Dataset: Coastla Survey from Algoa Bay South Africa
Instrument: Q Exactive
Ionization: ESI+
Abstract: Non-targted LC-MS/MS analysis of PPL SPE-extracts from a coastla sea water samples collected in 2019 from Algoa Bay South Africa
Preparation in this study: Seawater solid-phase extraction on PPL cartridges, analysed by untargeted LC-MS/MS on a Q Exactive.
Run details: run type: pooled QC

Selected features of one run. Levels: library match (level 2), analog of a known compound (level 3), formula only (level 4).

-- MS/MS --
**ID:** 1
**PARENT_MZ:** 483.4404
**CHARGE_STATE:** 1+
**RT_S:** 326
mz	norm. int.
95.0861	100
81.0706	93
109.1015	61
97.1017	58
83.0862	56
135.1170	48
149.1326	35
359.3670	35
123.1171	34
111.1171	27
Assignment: C30H59O4+; most likely C30H58O4 as [M+H]+. No structure assigned. Likely class: Glycerolipids. Estimated probability 0.87.
Peak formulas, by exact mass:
- 81.0706 C6H9+
- 83.0862 C6H11+
- 95.0861 C7H11+
- 97.1017 C7H13+
- 109.1015 C8H13+
- 111.1171 C8H15+
- 123.1171 C9H15+
- 135.1170 C10H15+
- 149.1326 C11H17+

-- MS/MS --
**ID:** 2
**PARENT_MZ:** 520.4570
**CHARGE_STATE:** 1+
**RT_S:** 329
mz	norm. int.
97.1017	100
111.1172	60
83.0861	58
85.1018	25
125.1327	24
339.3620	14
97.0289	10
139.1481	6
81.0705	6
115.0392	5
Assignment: C29H62NO6+; most likely C29H58O6 as [M+NH4]+. No structure assigned. Estimated probability 0.93.
Peak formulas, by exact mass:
- 81.0705 C6H9+
- 83.0861 C6H11+
- 85.1018 C6H13+
- 97.0289 C5H5O2+
- 97.1017 C7H13+
- 111.1172 C8H15+
- 115.0392 C5H7O3+
- 125.1327 C9H17+
- 139.1481 C10H19+
- 339.3620 C23H47O+

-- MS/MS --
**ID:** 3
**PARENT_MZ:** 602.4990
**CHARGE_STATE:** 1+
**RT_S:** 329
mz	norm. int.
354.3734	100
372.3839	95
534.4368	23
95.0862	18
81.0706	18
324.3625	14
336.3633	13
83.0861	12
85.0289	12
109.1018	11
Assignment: Ion formula probably C34H68NO7+. Estimated probability 0.67.
Peak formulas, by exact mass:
- 81.0706 C6H9+
- 83.0861 C6H11+
- 85.0289 C4H5O2+
- 95.0862 C7H11+
- 109.1018 C8H13+
- 324.3625 C22H46N+
- 336.3633 C23H46N+
- 354.3734 C23H48NO+
- 372.3839 C23H50NO2+
- 534.4368 C29H60NO7+

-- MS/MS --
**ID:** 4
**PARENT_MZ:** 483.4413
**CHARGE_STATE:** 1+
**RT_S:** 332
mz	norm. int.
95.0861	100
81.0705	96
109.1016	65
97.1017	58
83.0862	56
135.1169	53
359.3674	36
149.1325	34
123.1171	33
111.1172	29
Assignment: C30H59O4+; most likely C30H58O4 as [M+H]+. No structure assigned. Likely class: Glycerolipids. Estimated probability 0.87.
Peak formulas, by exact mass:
- 81.0705 C6H9+
- 83.0862 C6H11+
- 95.0861 C7H11+
- 97.1017 C7H13+
- 109.1016 C8H13+
- 111.1172 C8H15+
- 123.1171 C9H15+
- 135.1169 C10H15+
- 149.1325 C11H17+

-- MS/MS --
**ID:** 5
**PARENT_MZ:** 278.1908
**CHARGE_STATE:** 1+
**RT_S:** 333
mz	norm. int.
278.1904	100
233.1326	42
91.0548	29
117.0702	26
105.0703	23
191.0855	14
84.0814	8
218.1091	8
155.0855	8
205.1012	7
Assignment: [M+H]+, C20H23N, CN(C)CCC=C1c2ccccc2CCc2ccccc21, Amitriptyline [level 2].
Peak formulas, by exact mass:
- 84.0814 C5H10N+
- 91.0548 C7H7+ benzyl/tropylium
- 105.0703 C8H9+
- 117.0702 C9H9+
- 155.0855 C12H11+
- 191.0855 C15H11+
- 205.1012 C16H13+ from *C=C1c2ccccc2CCc2ccccc21
- 218.1091 C17H14+•
- 233.1326 C18H17+
- 278.1904 C20H24N+ precursor

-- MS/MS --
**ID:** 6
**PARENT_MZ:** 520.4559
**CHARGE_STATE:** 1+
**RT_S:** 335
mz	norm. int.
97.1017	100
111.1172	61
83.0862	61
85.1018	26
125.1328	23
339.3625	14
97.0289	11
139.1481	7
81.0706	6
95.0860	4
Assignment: C29H62NO6+; most likely C29H58O6 as [M+NH4]+. No structure assigned. Estimated probability 0.92.
Peak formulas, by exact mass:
- 81.0706 C6H9+
- 83.0862 C6H11+
- 85.1018 C6H13+
- 95.0860 C7H11+
- 97.0289 C5H5O2+
- 97.1017 C7H13+
- 111.1172 C8H15+
- 125.1328 C9H17+
- 139.1481 C10H19+
- 339.3625 C23H47O+

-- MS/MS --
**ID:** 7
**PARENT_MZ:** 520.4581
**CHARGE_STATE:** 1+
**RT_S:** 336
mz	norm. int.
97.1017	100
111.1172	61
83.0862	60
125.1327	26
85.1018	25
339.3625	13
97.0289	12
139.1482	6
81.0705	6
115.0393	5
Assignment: C29H62NO6+; most likely C29H58O6 as [M+NH4]+. No structure assigned. Estimated probability 0.92.
Peak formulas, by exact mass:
- 81.0705 C6H9+
- 83.0862 C6H11+
- 85.1018 C6H13+
- 97.0289 C5H5O2+
- 97.1017 C7H13+
- 111.1172 C8H15+
- 115.0393 C5H7O3+
- 125.1327 C9H17+
- 139.1482 C10H19+
- 339.3625 C23H47O+

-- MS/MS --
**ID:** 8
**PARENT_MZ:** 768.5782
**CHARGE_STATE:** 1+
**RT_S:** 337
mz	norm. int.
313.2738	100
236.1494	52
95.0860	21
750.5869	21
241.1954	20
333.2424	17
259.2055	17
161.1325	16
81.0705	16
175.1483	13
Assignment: [M+H]+ of DGTS 37:7, C47H77NO7 (rule-based lipid annotation).
Peak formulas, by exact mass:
- 81.0705 C6H9+
- 95.0860 C7H11+
- 161.1325 C12H17+
- 175.1483 C13H19+
- 236.1494 C10H22NO5+
- 241.1954 C18H25+
- 259.2055 C18H27O+
- 313.2738 C19H37O3+
- 333.2424 C21H33O3+

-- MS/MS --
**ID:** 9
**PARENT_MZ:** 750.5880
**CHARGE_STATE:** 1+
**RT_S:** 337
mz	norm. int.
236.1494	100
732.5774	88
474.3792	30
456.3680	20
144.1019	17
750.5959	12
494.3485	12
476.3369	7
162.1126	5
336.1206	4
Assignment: The ion is C44H80NO8+. Estimated probability 0.97.
Peak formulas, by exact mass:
- 144.1019 C7H14NO2+
- 162.1126 C7H16NO3+
- 236.1494 C10H22NO5+
- 456.3680 C26H50NO5+
- 474.3792 C26H52NO6+
- 476.3369 C28H46NO5+
- 494.3485 C28H48NO6+
- 732.5774 C44H78NO7+
- 750.5959 C44H80NO8+ precursor

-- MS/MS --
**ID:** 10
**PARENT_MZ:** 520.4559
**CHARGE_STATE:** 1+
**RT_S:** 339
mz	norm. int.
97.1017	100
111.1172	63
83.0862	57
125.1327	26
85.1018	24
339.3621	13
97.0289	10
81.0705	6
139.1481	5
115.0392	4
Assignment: C29H62NO6+; most likely C29H58O6 as [M+NH4]+. No structure assigned. Estimated probability 0.92.
Peak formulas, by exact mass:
- 81.0705 C6H9+
- 83.0862 C6H11+
- 85.1018 C6H13+
- 97.0289 C5H5O2+
- 97.1017 C7H13+
- 111.1172 C8H15+
- 115.0392 C5H7O3+
- 125.1327 C9H17+
- 139.1481 C10H19+
- 339.3621 C23H47O+

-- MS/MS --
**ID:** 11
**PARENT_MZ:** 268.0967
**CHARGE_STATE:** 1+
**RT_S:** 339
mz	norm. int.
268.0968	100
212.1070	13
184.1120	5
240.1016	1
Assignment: The ion is C16H14NO3+. Likely class: Coumarins and derivatives. Estimated probability 1.00.
Peak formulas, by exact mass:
- 184.1120 C13H14N+
- 212.1070 C14H14NO+
- 240.1016 C15H14NO2+
- 268.0968 C16H14NO3+ precursor
Chance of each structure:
- Coumarin 343, O=C(O)c1cc2cc3c4c(c2oc1=O)CCCN4CCC3 as [M+H-H2O]+, p=0.30
- Cc1cc(=O)oc2c1c(=O)n1c3c(cccc23)CCC1 as [M+H]+, p=0.04
- something else, p=0.66

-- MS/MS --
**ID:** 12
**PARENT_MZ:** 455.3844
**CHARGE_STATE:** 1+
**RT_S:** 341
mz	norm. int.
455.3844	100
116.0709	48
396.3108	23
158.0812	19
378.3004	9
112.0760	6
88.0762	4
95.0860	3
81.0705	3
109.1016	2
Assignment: The ion is C26H51N2O4+. Likely class: Carboxylic acids and derivatives. Estimated probability 1.00.
Peak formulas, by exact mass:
- 81.0705 C6H9+
- 88.0762 C4H10NO+
- 95.0860 C7H11+
- 109.1016 C8H13+
- 112.0760 C6H10NO+
- 116.0709 C5H10NO2+
- 158.0812 C7H12NO3+
- 378.3004 C23H40NO3+
- 396.3108 C23H42NO4+
- 455.3844 C26H51N2O4+ precursor

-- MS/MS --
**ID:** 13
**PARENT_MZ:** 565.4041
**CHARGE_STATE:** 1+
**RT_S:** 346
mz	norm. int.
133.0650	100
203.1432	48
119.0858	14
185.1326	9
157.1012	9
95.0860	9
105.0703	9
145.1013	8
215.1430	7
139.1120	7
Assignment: Neutral formula C40H52O2 ([M+H]+); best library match Canthaxanthin (Euglenanone), SMILES CC(C=CC=C(C)C=CC1=C(C)C(=O)CCC1(C)C)=CC=CC=C(C)C=CC=C(C)C=CC1=C(C)C(=O)CCC1(C)C. Stereochemistry is not determined.
Peak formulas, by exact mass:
- 95.0860 C7H11+
- 105.0703 C8H9+
- 119.0858 C9H11+
- 133.0650 C9H9O+
- 139.1120 C9H15O+ from *C1=C(C)C(=O)CCC1(C)C
- 145.1013 C11H13+
- 157.1012 C12H13+
- 185.1326 C14H17+
- 203.1432 C14H19O+ from *C=C(C)C=CC1=C(C)C(=O)CCC1(C)C
- 215.1430 C15H19O+

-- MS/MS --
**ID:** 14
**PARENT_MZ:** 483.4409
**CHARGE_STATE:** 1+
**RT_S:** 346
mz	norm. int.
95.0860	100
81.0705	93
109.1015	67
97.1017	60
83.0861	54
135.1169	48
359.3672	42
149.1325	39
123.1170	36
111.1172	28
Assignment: C30H59O4+; most likely C30H58O4 as [M+H]+. No structure assigned. Likely class: Glycerolipids. Estimated probability 0.87.
Peak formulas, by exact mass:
- 81.0705 C6H9+
- 83.0861 C6H11+
- 95.0860 C7H11+
- 97.1017 C7H13+
- 109.1015 C8H13+
- 111.1172 C8H15+
- 123.1170 C9H15+
- 135.1169 C10H15+
- 149.1325 C11H17+

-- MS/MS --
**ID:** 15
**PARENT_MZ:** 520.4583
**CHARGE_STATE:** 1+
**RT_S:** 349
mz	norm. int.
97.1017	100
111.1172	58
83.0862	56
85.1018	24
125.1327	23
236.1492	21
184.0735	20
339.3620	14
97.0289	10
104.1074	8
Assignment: The ion is C29H62NO6+. Estimated probability 0.97.
Peak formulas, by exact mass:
- 83.0862 C6H11+
- 85.1018 C6H13+
- 97.0289 C5H5O2+
- 97.1017 C7H13+
- 111.1172 C8H15+
- 125.1327 C9H17+
- 236.1492 C10H22NO5+
- 339.3620 C23H47O+

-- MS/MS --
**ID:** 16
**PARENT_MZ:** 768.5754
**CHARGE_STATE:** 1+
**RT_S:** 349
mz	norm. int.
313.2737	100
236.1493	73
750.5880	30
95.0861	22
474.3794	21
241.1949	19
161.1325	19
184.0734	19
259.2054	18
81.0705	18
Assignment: Lipid: DGTS 37:7 (C47H77NO7, [M+H]+). Only the total of carbons and double bonds is known.
Peak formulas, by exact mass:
- 81.0705 C6H9+
- 95.0861 C7H11+
- 161.1325 C12H17+
- 236.1493 C10H22NO5+
- 241.1949 C18H25+
- 259.2054 C18H27O+
- 313.2737 C19H37O3+
- 474.3794 C26H52NO6+

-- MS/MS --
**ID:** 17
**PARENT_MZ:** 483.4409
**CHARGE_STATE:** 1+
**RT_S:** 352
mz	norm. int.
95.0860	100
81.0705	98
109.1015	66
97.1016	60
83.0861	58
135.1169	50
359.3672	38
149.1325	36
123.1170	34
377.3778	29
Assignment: C30H59O4+; most likely C30H58O4 as [M+H]+. No structure assigned. Likely class: Glycerolipids. Estimated probability 0.87.
Peak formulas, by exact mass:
- 81.0705 C6H9+
- 83.0861 C6H11+
- 95.0860 C7H11+
- 97.1016 C7H13+
- 109.1015 C8H13+
- 123.1170 C9H15+
- 135.1169 C10H15+
- 149.1325 C11H17+
- 377.3778 C26H49O+

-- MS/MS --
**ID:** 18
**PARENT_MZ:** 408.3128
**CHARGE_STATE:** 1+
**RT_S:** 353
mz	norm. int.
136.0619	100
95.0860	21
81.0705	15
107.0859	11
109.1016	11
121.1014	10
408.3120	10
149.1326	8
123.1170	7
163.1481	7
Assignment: C25H38N5+; most likely C25H37N5 as [M+H]+. No structure assigned. Estimated probability 0.87.
Peak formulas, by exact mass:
- 81.0705 C6H9+
- 95.0860 C7H11+
- 107.0859 C8H11+
- 109.1016 C8H13+
- 121.1014 C9H13+
- 123.1170 C9H15+
- 136.0619 C5H6N5+
- 149.1326 C11H17+
- 163.1481 C12H19+
- 408.3120 C25H38N5+ precursor
Chance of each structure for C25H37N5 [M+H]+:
- C=C1CCC2C(C)(C)CCCC2(C)C1CCC(C)=CCn1cnc2ncnc(N)c21 (in silico), p=0.07
- CC(C)=CCCC(C)=CCCC(C)=CCCC(C)=CCn1cnc2ncnc(N)c21, p=0.05
- CC(=CCn1cnc2ncnc(N)c21)CCC1(C)C(C)CCC2(C)C(C)=CCCC21 (in silico), p=0.04
- CC(=CCn1cnc2ncnc(N)c21)CCC1(C)C2=CCCC(C)(C)C2CCC1C (in silico), p=0.03
- something else, p=0.81

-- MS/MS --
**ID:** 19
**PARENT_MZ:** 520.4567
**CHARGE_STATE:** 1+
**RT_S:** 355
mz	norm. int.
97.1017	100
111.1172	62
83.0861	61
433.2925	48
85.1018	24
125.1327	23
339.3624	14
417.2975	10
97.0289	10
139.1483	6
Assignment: C29H62NO6+; most likely C29H58O6 as [M+NH4]+. No structure assigned. Estimated probability 0.90.
Peak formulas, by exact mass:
- 83.0861 C6H11+
- 85.1018 C6H13+
- 97.0289 C5H5O2+
- 97.1017 C7H13+
- 111.1172 C8H15+
- 125.1327 C9H17+
- 139.1483 C10H19+
- 339.3624 C23H47O+

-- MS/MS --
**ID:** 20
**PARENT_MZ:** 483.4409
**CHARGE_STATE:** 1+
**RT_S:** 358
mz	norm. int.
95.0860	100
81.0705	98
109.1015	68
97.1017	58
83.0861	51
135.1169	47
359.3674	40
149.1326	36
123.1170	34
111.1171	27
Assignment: C30H59O4+; most likely C30H58O4 as [M+H]+. No structure assigned. Likely class: Glycerolipids. Estimated probability 0.87.
Peak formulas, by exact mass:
- 81.0705 C6H9+
- 83.0861 C6H11+
- 95.0860 C7H11+
- 97.1017 C7H13+
- 109.1015 C8H13+
- 111.1171 C8H15+
- 123.1170 C9H15+
- 135.1169 C10H15+
- 149.1326 C11H17+

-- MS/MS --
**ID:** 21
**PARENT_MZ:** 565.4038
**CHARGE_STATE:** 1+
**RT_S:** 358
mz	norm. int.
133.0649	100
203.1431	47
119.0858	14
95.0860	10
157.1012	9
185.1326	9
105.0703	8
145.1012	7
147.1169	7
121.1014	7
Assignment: Canthaxanthin (Euglenanone), C40H52O2, [M+H]+, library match (level 2). SMILES CC(C=CC=C(C)C=CC1=C(C)C(=O)CCC1(C)C)=CC=CC=C(C)C=CC=C(C)C=CC1=C(C)C(=O)CCC1(C)C Stereochemistry is not determined.
Peak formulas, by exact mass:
- 95.0860 C7H11+
- 105.0703 C8H9+
- 119.0858 C9H11+
- 121.1014 C9H13+
- 133.0649 C9H9O+
- 145.1012 C11H13+
- 147.1169 C11H15+
- 157.1012 C12H13+
- 185.1326 C14H17+
- 203.1431 C14H19O+ from *C=C(C)C=CC1=C(C)C(=O)CCC1(C)C

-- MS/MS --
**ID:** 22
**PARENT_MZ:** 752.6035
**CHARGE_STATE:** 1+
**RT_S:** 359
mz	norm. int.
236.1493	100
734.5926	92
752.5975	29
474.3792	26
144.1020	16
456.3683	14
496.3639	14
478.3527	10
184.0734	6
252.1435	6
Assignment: Ion formula probably C44H82NO8+. Estimated probability 0.73.
Peak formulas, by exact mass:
- 144.1020 C7H14NO2+
- 236.1493 C10H22NO5+
- 252.1435 C10H22NO6+
- 456.3683 C26H50NO5+
- 474.3792 C26H52NO6+
- 478.3527 C28H48NO5+
- 496.3639 C28H50NO6+
- 734.5926 C44H80NO7+
- 752.5975 C44H82NO8+ precursor

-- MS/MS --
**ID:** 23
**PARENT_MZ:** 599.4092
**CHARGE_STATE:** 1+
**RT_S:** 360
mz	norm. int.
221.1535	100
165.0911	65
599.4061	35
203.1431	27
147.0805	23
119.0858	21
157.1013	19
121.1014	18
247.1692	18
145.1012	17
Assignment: Ion formula probably C40H55O4+. Estimated probability 0.81.
Peak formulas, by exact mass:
- 119.0858 C9H11+
- 121.1014 C9H13+
- 145.1012 C11H13+
- 147.0805 C10H11O+
- 157.1013 C12H13+
- 165.0911 C10H13O2+
- 203.1431 C14H19O+
- 221.1535 C14H21O2+
- 247.1692 C16H23O2+
- 599.4061 C40H55O4+ precursor

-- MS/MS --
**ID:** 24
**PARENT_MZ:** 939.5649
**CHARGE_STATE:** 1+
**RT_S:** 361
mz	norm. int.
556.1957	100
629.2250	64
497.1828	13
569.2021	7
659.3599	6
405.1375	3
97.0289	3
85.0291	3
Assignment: Not annotated.

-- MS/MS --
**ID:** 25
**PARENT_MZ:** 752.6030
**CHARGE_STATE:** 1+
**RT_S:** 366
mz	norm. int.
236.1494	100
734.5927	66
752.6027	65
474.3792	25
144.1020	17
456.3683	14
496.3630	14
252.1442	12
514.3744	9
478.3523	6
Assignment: Ion formula probably C44H82NO8+. Estimated probability 0.73.
Peak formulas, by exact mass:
- 144.1020 C7H14NO2+
- 236.1494 C10H22NO5+
- 252.1442 C10H22NO6+
- 456.3683 C26H50NO5+
- 474.3792 C26H52NO6+
- 478.3523 C28H48NO5+
- 496.3630 C28H50NO6+
- 514.3744 C28H52NO7+
- 734.5927 C44H80NO7+
- 752.6027 C44H82NO8+ precursor

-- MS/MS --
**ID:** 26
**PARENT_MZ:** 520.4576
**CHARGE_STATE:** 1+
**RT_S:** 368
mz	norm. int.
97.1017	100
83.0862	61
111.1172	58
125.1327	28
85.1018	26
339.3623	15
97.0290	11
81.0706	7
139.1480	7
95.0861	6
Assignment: C29H62NO6+; most likely C29H58O6 as [M+NH4]+. No structure assigned. Estimated probability 0.92.
Peak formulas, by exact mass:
- 81.0706 C6H9+
- 83.0862 C6H11+
- 85.1018 C6H13+
- 95.0861 C7H11+
- 97.0290 C5H5O2+
- 97.1017 C7H13+
- 111.1172 C8H15+
- 125.1327 C9H17+
- 139.1480 C10H19+
- 339.3623 C23H47O+

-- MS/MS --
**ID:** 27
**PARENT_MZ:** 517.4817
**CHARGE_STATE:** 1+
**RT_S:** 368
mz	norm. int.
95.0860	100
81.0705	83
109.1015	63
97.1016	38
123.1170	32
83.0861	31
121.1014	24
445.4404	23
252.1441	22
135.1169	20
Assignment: C31H65O5+; most likely C31H64O5 as [M+H]+. No structure assigned. Estimated probability 0.97.
Peak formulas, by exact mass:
- 81.0705 C6H9+
- 83.0861 C6H11+
- 95.0860 C7H11+
- 97.1016 C7H13+
- 109.1015 C8H13+
- 121.1014 C9H13+
- 123.1170 C9H15+
- 135.1169 C10H15+
- 445.4404 C31H57O+

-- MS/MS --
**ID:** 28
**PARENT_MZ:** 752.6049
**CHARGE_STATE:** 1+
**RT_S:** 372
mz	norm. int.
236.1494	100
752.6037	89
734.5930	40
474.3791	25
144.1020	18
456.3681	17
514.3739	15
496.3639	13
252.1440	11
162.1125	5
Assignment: Ion formula probably C44H82NO8+. Estimated probability 0.73.
Peak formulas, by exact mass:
- 144.1020 C7H14NO2+
- 162.1125 C7H16NO3+
- 236.1494 C10H22NO5+
- 252.1440 C10H22NO6+
- 456.3681 C26H50NO5+
- 474.3791 C26H52NO6+
- 496.3639 C28H50NO6+
- 514.3739 C28H52NO7+
- 734.5930 C44H80NO7+
- 752.6037 C44H82NO8+ precursor

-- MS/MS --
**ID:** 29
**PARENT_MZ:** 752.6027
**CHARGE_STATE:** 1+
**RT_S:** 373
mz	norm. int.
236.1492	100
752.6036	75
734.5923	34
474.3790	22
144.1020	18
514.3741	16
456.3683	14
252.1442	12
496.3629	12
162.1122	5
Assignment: Ion formula probably C44H82NO8+. Estimated probability 0.73.
Peak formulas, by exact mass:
- 144.1020 C7H14NO2+
- 162.1122 C7H16NO3+
- 236.1492 C10H22NO5+
- 252.1442 C10H22NO6+
- 456.3683 C26H50NO5+
- 474.3790 C26H52NO6+
- 496.3629 C28H50NO6+
- 514.3741 C28H52NO7+
- 734.5923 C44H80NO7+
- 752.6036 C44H82NO8+ precursor

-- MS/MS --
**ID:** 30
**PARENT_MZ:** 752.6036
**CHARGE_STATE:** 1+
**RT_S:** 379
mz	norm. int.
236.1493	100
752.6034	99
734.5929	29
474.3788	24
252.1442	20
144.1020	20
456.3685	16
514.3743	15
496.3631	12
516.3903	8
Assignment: Ion formula probably C44H82NO8+. Estimated probability 0.73.
Peak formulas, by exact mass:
- 144.1020 C7H14NO2+
- 236.1493 C10H22NO5+
- 252.1442 C10H22NO6+
- 456.3685 C26H50NO5+
- 474.3788 C26H52NO6+
- 496.3631 C28H50NO6+
- 514.3743 C28H52NO7+
- 516.3903 C28H54NO7+
- 734.5929 C44H80NO7+
- 752.6034 C44H82NO8+ precursor
